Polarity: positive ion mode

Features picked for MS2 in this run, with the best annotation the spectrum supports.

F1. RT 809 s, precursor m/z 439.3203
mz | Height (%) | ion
439.3206 | 100 | precursor
383.2581 | 16 | C25H35O3+ loss of C4H8
353.2481 | 1 | 
327.1956 | 7 | C21H27O3+ loss of C8H16
233.1535 | 56 | C15H21O2+
177.0910 | 15 | C11H13O2+
-> The ion is C29H43O3+. Likely class: Benzene and substituted derivatives. (p = 1.00)

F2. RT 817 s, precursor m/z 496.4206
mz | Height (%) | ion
447.3442 | 2 | 
283.1746 | 64 | C12H27O7+
239.1498 | 5 | C10H23O6+
221.1381 | 1 | 
195.1227 | 5 | C8H19O5+
177.1120 | 21 | 
151.0964 | 1 | 
133.0859 | 71 | 
107.0701 | 3 | 
89.0597 | 100 | 
87.0440 | 1 | 
-> Ion C26H58NO7+, likely [M+NH4]+ of C26H54O7; structure open. Likely class: Organooxygen compounds. (p = 0.92).
Ranked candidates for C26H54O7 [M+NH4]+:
- 3,6,9,12,15,18-Hexaoxadotriacontan-1-ol, CCCCCCCCCCCCCCOCCOCCOCCOCCOCCOCCO, p=30%
- CCCCCCCCCCCCC(C)OCCOCCOCCOCCOCCOCCO (in silico), p=7%
- other, p=63%

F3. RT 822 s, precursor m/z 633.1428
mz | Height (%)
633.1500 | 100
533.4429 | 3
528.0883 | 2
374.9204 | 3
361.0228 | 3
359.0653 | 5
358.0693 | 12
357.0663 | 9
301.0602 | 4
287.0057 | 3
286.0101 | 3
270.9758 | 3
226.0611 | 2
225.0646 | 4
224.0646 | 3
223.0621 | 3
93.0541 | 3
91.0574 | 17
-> Unassigned.

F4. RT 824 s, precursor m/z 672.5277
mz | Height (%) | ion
450.2297 | 3 | 
447.3457 | 3 | 
361.8632 | 3 | 
344.3018 | 2 | 
329.3075 | 3 | 
285.2793 | 6 | C18H37O2+
184.2277 | 2 | 
177.1121 | 23 | C8H17O4+
133.0860 | 50 | C6H13O3+
117.0916 | 9 | C6H13O2+
107.0714 | 3 | 
97.1015 | 4 | 
91.0576 | 3 | 
89.0597 | 100 | C4H9O2+
87.0440 | 23 | C4H7O2+
85.1012 | 24 | C6H13+
83.0863 | 3 | 
-> Ion C34H74NO11+, likely [M+NH4]+ of C34H70O11; structure open. Likely class: Organooxygen compounds. (p = 0.92)

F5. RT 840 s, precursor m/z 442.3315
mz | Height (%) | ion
442.3311 | 100 | precursor
386.2688 | 17 | C24H36NO3+ loss of C4H8
354.3338 | 1 | 
330.2060 | 5 | C20H28NO3+ loss of C8H16
295.2008 | 1 | 
286.2167 | 7 | C19H28NO+ loss of C9H16O2
230.1532 | 5 | C15H20NO+
198.1487 | 92 | C11H20NO2+
178.9007 | 1 | 
152.1432 | 24 | C10H18N+
96.0810 | 4 | C6H10N+
-> Ion formula probably C28H44NO3+. (p = 0.78)

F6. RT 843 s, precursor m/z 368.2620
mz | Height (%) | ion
368.2622 | 21 | precursor
336.2354 | 100 | C20H34NOS+ loss of CH4O
318.2238 | 16 | C20H32NS+ loss of CH6O2
308.2395 | 7 | C19H34NS+ loss of C2H4O2
295.1182 | 3 | 
219.9213 | 3 | 
152.0529 | 12 | C8H10NS+
140.0539 | 3 | 
140.0164 | 6 | C6H6NOS+
123.0826 | 4 | 
-> Ion C21H38NO2S+, likely [M+H]+ of C21H37NO2S; structure open. Likely class: Azoles. (p = 0.96).
Ranked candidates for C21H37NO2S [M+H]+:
- CCCCCCCCCCCCCCCc1sc(C)nc1C(=O)OC (in silico), p=15%
- CCCCCCCCCCCCCCCCc1scnc1C(=O)OC (in silico), p=6%
- methyl 2-amino-5-pentadecylthiophene-3-carboxylate, CCCCCCCCCCCCCCCc1cc(C(=O)OC)c(N)s1, p=4%
- other, p=75%

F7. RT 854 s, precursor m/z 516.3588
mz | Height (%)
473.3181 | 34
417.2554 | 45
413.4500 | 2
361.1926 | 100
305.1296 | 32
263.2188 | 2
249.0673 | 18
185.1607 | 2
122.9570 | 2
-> Not annotated.

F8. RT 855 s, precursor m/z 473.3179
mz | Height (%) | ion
473.3156 | 8 | precursor
417.3114 | 1 | 
417.2551 | 33 | C25H38O3P+ loss of C4H8
361.1927 | 100 | C21H30O3P+ loss of C8H16
305.1293 | 49 | C17H22O3P+ loss of C12H24
249.0928 | 1 | 
249.0674 | 27 | C13H14O3P+
-> Ion C29H46O3P+, likely [M+H]+ of C29H45O3P; structure open. Likely class: Benzene and substituted derivatives. (p = 0.92).
Ranked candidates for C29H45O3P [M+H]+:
- CC(C)(C)c1ccc(OP(C)(=O)Oc2ccc(C(C)(C)C)cc2C(C)(C)C)c(C(C)(C)C)c1, p=25%
- bis(2,4-ditert-butylphenyl) methyl phosphite, COP(Oc1ccc(C(C)(C)C)cc1C(C)(C)C)Oc1ccc(C(C)(C)C)cc1C(C)(C)C, p=14%
- Cc1cc(C(C)(C)C)c(OP(O)Oc2ccc(C(C)(C)C)cc2C(C)(C)C)c(C(C)(C)C)c1, p=11%
- other, p=50%

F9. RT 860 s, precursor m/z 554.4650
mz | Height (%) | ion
537.4341 | 12 | C29H61O8+ loss of NH3
455.2596 | 2 | 
447.3459 | 4 | 
443.9947 | 2 | 
327.2011 | 4 | C14H31O8+
313.3147 | 2 | 
299.2932 | 3 | 
297.7588 | 2 | 
221.1379 | 2 | 
177.1121 | 19 | 
133.0858 | 48 | 
125.8619 | 2 | 
117.0910 | 7 | C6H13O2+
97.1012 | 3 | 
89.0597 | 100 | 
87.0441 | 3 | 
85.1012 | 20 | C6H13+
83.0855 | 3 | 
-> Ion C29H64NO8+, likely [M+NH4]+ of C29H60O8; structure open. Likely class: Organooxygen compounds. (p = 0.98).
Ranked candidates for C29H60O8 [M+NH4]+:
- CCCCCCCCCCCCCCCOCCOCCOCCOCCOCCOCCOCCO, p=48%
- other, p=52%

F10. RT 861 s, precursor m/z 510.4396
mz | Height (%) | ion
493.4090 | 22 | C27H57O7+ loss of NH3
444.4821 | 2 | 
300.9512 | 2 | 
299.2944 | 10 | 
283.1747 | 18 | C12H27O7+
281.8854 | 2 | 
248.2236 | 2 | 
177.1121 | 20 | 
142.0564 | 2 | 
133.0858 | 58 | 
111.1170 | 2 | 
97.1012 | 7 | C7H13+
89.0597 | 100 | 
87.0441 | 2 | 
85.1012 | 18 | C6H13+
83.0852 | 3 | 
79.0741 | 2 | 
-> Ion C27H60NO7+, likely [M+NH4]+ of C27H56O7; structure open. Likely class: Organooxygen compounds. (p = 0.98).
Ranked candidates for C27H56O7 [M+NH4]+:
- CCCCCCCCCCCCCCCOCCOCCOCCOCCOCCOCCO, p=50%
- other, p=50%

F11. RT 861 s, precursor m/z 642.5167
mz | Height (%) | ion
625.4859 | 6 | C33H69O10+ loss of NH3
299.2948 | 5 | C19H39O2+
177.1121 | 25 | C8H17O4+
133.0860 | 57 | C6H13O3+
117.0911 | 6 | C6H13O2+
97.1013 | 4 | C7H13+
89.0597 | 100 | C4H9O2+
87.0443 | 7 | C4H7O2+
86.0621 | 4 | 
85.1011 | 18 | C6H13+
-> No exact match. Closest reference: Polidocanol, CCCCCCCCCCCCOCCOCCOCCOCCOCCOCCOCCOCCOCCO ([M+NH4]+ 600.4681), shifted by +42.0470 (+C3H6). So [M+NH4]+ of C33H68O10. Probably C3H6 more (longer chain); the site is not known. The scaffold is a hypothesis.

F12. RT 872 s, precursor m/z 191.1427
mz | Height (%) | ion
191.1428 | 100 | precursor
189.2264 | 7 | 
187.8083 | 6 | 
173.1324 | 87 | C13H17+ loss of H2O
163.1481 | 7 | C12H19+ loss of CO
147.1169 | 34 | C11H15+ loss of C2H4O
131.0851 | 32 | C10H11+ loss of C3H8O
109.0654 | 6 | C7H9O+ loss of C6H10
107.0854 | 33 | C8H11+ loss of C5H8O
105.0698 | 6 | C8H9+ loss of C5H10O
95.0854 | 8 | C7H11+ loss of C6H8O
93.0698 | 15 | C7H9+ loss of C6H10O
91.0541 | 8 | C7H7+ loss of C6H12O
81.0700 | 13 | C6H9+ loss of C7H10O
78.0593 | 5 | 
-> The ion is C13H19O+. (p = 1.00)

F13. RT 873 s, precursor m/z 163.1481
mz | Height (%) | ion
163.1479 | 100 | precursor
121.1010 | 55 | C9H13+ loss of C3H6
107.0857 | 44 | C8H11+ loss of C4H8
95.0857 | 41 | C7H11+ loss of C5H8
93.0698 | 16 | C7H9+ loss of C5H10
81.0701 | 45 | C6H9+ loss of C6H10
79.0545 | 7 | C6H7+ loss of C6H12
-> The ion is C12H19+. (p = 1.00)

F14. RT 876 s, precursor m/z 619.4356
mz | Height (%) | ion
601.4261 | 75 | C40H57O4+ loss of H2O
545.3608 | 62 | C36H49O4+ loss of C4H10O
515.3519 | 100 | C35H47O3+ loss of C5H12O2
489.3026 | 7 | C32H41O4+ loss of C8H18O
488.2888 | 8 | 
459.2906 | 76 | C31H39O3+ loss of C9H20O2
433.2392 | 9 | C28H33O4+ loss of C12H26O
403.2250 | 32 | C27H31O3+
392.2740 | 6 | 
349.1798 | 12 | C23H25O3+
347.1640 | 36 | C23H23O3+
292.7618 | 5 | 
195.1379 | 35 | C12H19O2+
180.0214 | 6 | 
167.1429 | 8 | C11H19O+
149.1318 | 6 | C11H17+
139.0752 | 9 | C8H11O2+
109.1012 | 7 | C8H13+
-> Ion formula probably C40H59O5+. (p = 0.63)

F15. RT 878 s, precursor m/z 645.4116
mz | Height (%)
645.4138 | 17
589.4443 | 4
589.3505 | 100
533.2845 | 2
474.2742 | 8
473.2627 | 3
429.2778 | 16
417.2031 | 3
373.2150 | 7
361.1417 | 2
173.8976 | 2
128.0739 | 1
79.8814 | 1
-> Unassigned.

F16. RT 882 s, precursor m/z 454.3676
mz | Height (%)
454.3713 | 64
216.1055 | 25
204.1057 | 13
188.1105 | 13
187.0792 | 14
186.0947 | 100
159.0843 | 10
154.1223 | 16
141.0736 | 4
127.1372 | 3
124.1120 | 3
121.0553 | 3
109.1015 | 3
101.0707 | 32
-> No annotation.

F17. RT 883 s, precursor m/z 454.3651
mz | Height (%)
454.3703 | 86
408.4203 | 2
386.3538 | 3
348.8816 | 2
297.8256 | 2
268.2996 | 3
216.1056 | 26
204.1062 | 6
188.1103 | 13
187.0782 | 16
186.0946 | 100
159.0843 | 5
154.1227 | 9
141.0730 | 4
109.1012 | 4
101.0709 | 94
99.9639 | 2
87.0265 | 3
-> Unknown.

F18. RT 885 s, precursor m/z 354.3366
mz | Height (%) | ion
336.3254 | 22 | C22H42NO+ loss of H2O
319.2990 | 71 | C22H39O+ loss of H2O + NH3
301.2881 | 40 | C22H37+ loss of 2 H2O + NH3
175.1481 | 21 | C13H19+ loss of C9H25NO2
161.1326 | 19 | C12H17+ loss of C10H27NO2
147.1169 | 24 | C11H15+
137.1324 | 17 | C10H17+
135.1167 | 27 | C10H15+
133.1011 | 24 | C10H13+
123.1167 | 34 | C9H15+
121.1012 | 32 | C9H13+
119.0854 | 19 | C9H11+
111.1168 | 50 | C8H15+
109.1012 | 55 | C8H13+
97.1011 | 100 | C7H13+
95.0855 | 87 | C7H11+
83.0856 | 81 | C6H11+
81.0700 | 73 | C6H9+
-> The ion is C22H44NO2+. (p = 0.96)

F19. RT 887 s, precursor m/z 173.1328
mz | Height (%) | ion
173.1324 | 100 | precursor
145.1010 | 11 | C11H13+ loss of C2H4
131.0855 | 52 | C10H11+ loss of C3H6
128.1069 | 8 | 
112.0761 | 6 | 
105.0698 | 5 | C8H9+ loss of C5H8
91.0539 | 6 | C7H7+ loss of C6H10
83.9958 | 4 | 
-> The ion is C13H17+. (p = 0.99).
Ranked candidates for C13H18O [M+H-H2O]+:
- 2-(5,6,7,8-tetrahydronaphthalen-2-yl)propan-2-ol, CC(C)(O)c1ccc2c(c1)CCCC2, p=14%
- 2-methyl-6-propan-2-yl-2,3-dihydro-1H-inden-1-ol, CC(C)c1ccc2c(c1)C(O)C(C)C2, p=4%
- 2-(5,6,7,8-tetrahydronaphthalen-1-yl)propan-2-ol, CC(C)(O)c1cccc2c1CCCC2, p=3%
- other, p=79%

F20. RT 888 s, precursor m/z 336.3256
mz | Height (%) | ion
336.3257 | 41 | precursor
319.2992 | 87 | C22H39O+ loss of NH3
301.2881 | 44 | C22H37+ loss of H2O + NH3
161.1326 | 23 | C12H17+ loss of C10H25NO
149.1327 | 20 | C11H17+ loss of C11H25NO
147.1165 | 20 | C11H15+ loss of C11H27NO
135.1171 | 35 | C10H15+
133.1011 | 20 | C10H13+
123.1167 | 34 | C9H15+
121.1011 | 31 | C9H13+
111.1167 | 21 | C8H15+
109.1011 | 68 | C8H13+
107.0855 | 25 | C8H11+
97.1012 | 51 | C7H13+
95.0855 | 100 | C7H11+
93.0699 | 18 | C7H9+
83.0856 | 54 | C6H11+
81.0700 | 88 | C6H9+
-> The ion is C22H42NO+. (p = 0.99)

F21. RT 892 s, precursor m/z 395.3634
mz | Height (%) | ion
395.3630 | 100 | precursor
378.3351 | 2 | C24H44NO2+ loss of NH3
353.3533 | 28 | C22H45N2O+ loss of C2H2O
336.3263 | 26 | C22H42NO+ loss of C2H5NO
335.3420 | 2 | C22H43N2+ loss of C2H4O2
319.2980 | 16 | C22H39O+ loss of C2H8N2O
210.1849 | 7 | C13H24NO+ loss of C11H23NO
149.1330 | 2 | C11H17+
142.1591 | 4 | C9H20N+
123.1164 | 2 | C9H15+
111.1166 | 2 | C8H15+
109.1012 | 9 | C8H13+
107.0852 | 2 | C8H11+
97.1012 | 4 | C7H13+
95.0855 | 13 | C7H11+
93.0696 | 4 | C7H9+
83.0854 | 8 | C6H11+
81.0701 | 9 | C6H9+
-> The ion is C24H47N2O2+. (p = 0.95)

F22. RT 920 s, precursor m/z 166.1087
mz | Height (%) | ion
166.1089 | 30 | precursor
149.0815 | 23 | C7H9N4+ loss of NH3
125.0821 | 100 | C5H9N4+ loss of C2H3N
124.0868 | 34 | C6H10N3+ loss of CH2N2
123.0794 | 3 | 
107.0489 | 14 | 
101.1412 | 2 | 
-> The ion is C7H12N5+. (p = 1.00)

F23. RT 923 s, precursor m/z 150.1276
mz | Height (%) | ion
150.1277 | 98 | precursor
133.0756 | 4 | 
130.0047 | 2 | 
110.0838 | 5 | 
110.0601 | 4 | 
109.0760 | 10 | 
108.9042 | 9 | 
93.0769 | 2 | 
91.0541 | 100 | C7H7+ loss of C3H9N
-> The ion is C10H16N+. Likely class: Benzene and substituted derivatives. (p = 1.00)

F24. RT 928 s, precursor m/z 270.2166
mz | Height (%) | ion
270.2172 | 80 | precursor
252.2320 | 2 | 
225.1598 | 100 | C12H21N2O2+ loss of C2H7N
207.1491 | 9 | C12H19N2O+ loss of C2H9NO
168.1019 | 16 | C9H14NO2+ loss of C5H14N2
167.1180 | 2 | 
140.1067 | 3 | 
140.0680 | 3 | 
126.0913 | 4 | 
98.0600 | 2 | 
86.0966 | 1 | 
84.9598 | 1 | 
-> Ion C14H28N3O2+, likely [M+H]+ of C14H27N3O2; structure open. (p = 0.90)

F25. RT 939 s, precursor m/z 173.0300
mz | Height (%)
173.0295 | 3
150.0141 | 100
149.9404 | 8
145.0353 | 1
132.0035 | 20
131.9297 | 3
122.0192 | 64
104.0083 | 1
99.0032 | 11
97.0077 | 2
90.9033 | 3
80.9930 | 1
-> Unknown.

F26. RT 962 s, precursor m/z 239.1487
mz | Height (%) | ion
210.9212 | 10 | 
192.9106 | 25 | 
149.8893 | 7 | 
144.1090 | 7 | 
133.0858 | 43 | C6H13O3+ loss of C4H10O3
112.1479 | 6 | 
95.0859 | 8 | C7H11+ loss of C3H12O6
95.0489 | 8 | C6H7O+ loss of C4H16O5
89.0597 | 100 | C4H9O2+ loss of C6H14O4
-> Ion C10H23O6+, likely [M+H]+ of C10H22O6; structure open. Likely class: Organooxygen compounds. (p = 0.99).
Ranked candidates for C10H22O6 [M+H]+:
- pentaethylene glycol, OCCOCCOCCOCCOCCO, p=30%
- other, p=70%
